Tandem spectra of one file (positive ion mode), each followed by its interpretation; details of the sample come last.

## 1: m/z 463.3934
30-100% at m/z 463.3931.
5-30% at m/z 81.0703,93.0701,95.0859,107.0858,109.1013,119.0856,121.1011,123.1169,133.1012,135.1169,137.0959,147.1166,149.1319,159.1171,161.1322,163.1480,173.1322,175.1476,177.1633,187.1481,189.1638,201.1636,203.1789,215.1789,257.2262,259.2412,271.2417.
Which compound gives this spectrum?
Best ion formula, uncertain: C33H51O+. Confidence 0.60. Elutes at 21.6 min.
Annotated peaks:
  81.0703 C6H9+
  93.0701 C7H9+
  95.0859 C7H11+
  107.0858 C8H11+
  109.1013 C8H13+
  119.0856 C9H11+
  123.1169 C9H15+
  133.1012 C10H13+
  135.1169 C10H15+
  137.0959 C9H13O+
  147.1166 C11H15+
  149.1319 C11H17+
  159.1171 C12H15+
  161.1322 C12H17+
  163.1480 C12H19+
  173.1322 C13H17+
  175.1476 C13H19+
  177.1633 C13H21+
  187.1481 C14H19+
  189.1638 C14H21+
  201.1636 C15H21+
  203.1789 C15H23+
  215.1789 C16H23+
  257.2262 C19H29+
  259.2412 C19H31+
  271.2417 C20H31+
  463.3931 precursor

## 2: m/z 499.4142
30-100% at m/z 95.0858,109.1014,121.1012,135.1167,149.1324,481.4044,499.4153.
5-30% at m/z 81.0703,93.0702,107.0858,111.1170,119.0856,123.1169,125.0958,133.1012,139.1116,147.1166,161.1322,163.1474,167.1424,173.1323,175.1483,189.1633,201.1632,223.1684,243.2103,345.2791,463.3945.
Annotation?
Level 3: related to the [M+H-2H2O]+ ion of Protopanaxatriol, CC(C)=CCCC(C)(O)C1CCC2(C)C1C(O)CC1C3(C)CCC(O)C(C)(C)C3C(O)CC12C, with +C3H6O (+58.0419 Da). That gives C33H55O3+. The formula is firmer than the structure. Elutes at 21.6 min.
Annotated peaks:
  81.0703 C6H9+
  93.0702 C7H9+
  95.0858 C7H11+
  107.0858 C8H11+
  109.1014 C8H13+
  119.0856 C9H11+
  123.1169 C9H15+
  125.0958 C8H13O+
  133.1012 C10H13+
  135.1167 C10H15+
  139.1116 C9H15O+
  147.1166 C11H15+
  149.1324 C11H17+
  161.1322 C12H17+
  163.1474 C12H19+
  167.1424 C11H19O+
  173.1323 C13H17+
  175.1483 C13H19+
  189.1633 C14H21+
  201.1632 C15H21+
  463.3945 C33H51O+ (loss of 2 H2O)
  481.4044 C33H53O2+ (loss of H2O)
  499.4153 precursor

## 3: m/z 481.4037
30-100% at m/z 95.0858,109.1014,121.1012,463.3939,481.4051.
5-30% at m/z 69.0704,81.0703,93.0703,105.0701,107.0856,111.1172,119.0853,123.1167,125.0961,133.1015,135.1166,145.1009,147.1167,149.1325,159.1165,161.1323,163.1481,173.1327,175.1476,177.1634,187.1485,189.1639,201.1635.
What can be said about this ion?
Ion formula C33H53O2+; adduct and structure open. Class: Prenol lipids. Confidence 0.98. Possibly an in-source product of scan 2. Elutes at 21.6 min.
Annotated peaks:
  69.0704 C5H9+
  81.0703 C6H9+
  93.0703 C7H9+
  95.0858 C7H11+
  105.0701 C8H9+
  107.0856 C8H11+
  109.1014 C8H13+
  111.1172 C8H15+
  119.0853 C9H11+
  123.1167 C9H15+
  125.0961 C8H13O+
  133.1015 C10H13+
  135.1166 C10H15+
  145.1009 C11H13+
  147.1167 C11H15+
  149.1325 C11H17+
  159.1165 C12H15+
  161.1323 C12H17+
  163.1481 C12H19+
  173.1327 C13H17+
  175.1476 C13H19+
  177.1634 C13H21+
  187.1485 C14H19+
  189.1639 C14H21+
  201.1635 C15H21+
  463.3939 C33H51O+ (loss of H2O)
  481.4051 precursor

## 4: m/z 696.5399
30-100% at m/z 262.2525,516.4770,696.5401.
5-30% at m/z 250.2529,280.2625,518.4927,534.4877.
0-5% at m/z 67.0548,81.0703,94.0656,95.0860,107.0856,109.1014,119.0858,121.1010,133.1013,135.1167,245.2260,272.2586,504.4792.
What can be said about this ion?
Likely formula C40H73NO8 ([M+H]+, ion C40H74NO8+). Class: Sphingolipids. Confidence 0.97. Elutes at 21.9 min.
Annotated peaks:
  245.2260 C18H29+
  250.2529 C17H32N+
  262.2525 C18H32N+
  280.2625 C18H34NO+
  516.4770 C34H62NO2+
  518.4927 C34H64NO2+
  534.4877 C34H64NO3+
  696.5401 precursor

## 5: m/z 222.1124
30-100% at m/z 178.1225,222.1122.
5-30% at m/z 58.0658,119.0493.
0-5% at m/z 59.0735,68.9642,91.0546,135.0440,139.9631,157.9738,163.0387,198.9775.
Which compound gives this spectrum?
Ion formula C12H16NO3+; adduct and structure open. Confidence 1.00. Elutes at 22.3 min.
Annotated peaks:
  58.0658 C3H8N+
  91.0546 C7H7+
  119.0493 C8H7O+
  163.0387 C9H7O3+ (loss of C3H9N)
  178.1225 C11H16NO+ (loss of CO2)
  222.1122 precursor
Ranked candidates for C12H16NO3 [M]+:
  C[N+](C)(C)CC(=O)c1ccc(C(=O)O)cc1 (in silico): 0.09
  C[N+](C)(C)C(C(=O)O)C(=O)c1ccccc1 (in silico): 0.07
  not listed: 0.84

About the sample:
Organism: Solanum capsicoides
MS platform: Q Exactive Plus
Study design: Herbarium leaf specimens from 15 Solanum species were profiled by untargeted LC-MS/MS. The design is a survey of species chemistry, with no treatment groups.
Preparation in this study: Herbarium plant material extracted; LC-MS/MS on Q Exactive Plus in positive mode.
Sample metadata: method: positive mode, Q Exactive Plus; material: herbarium plant specimen
Study: RFA Herbarium Solanum samples 2018
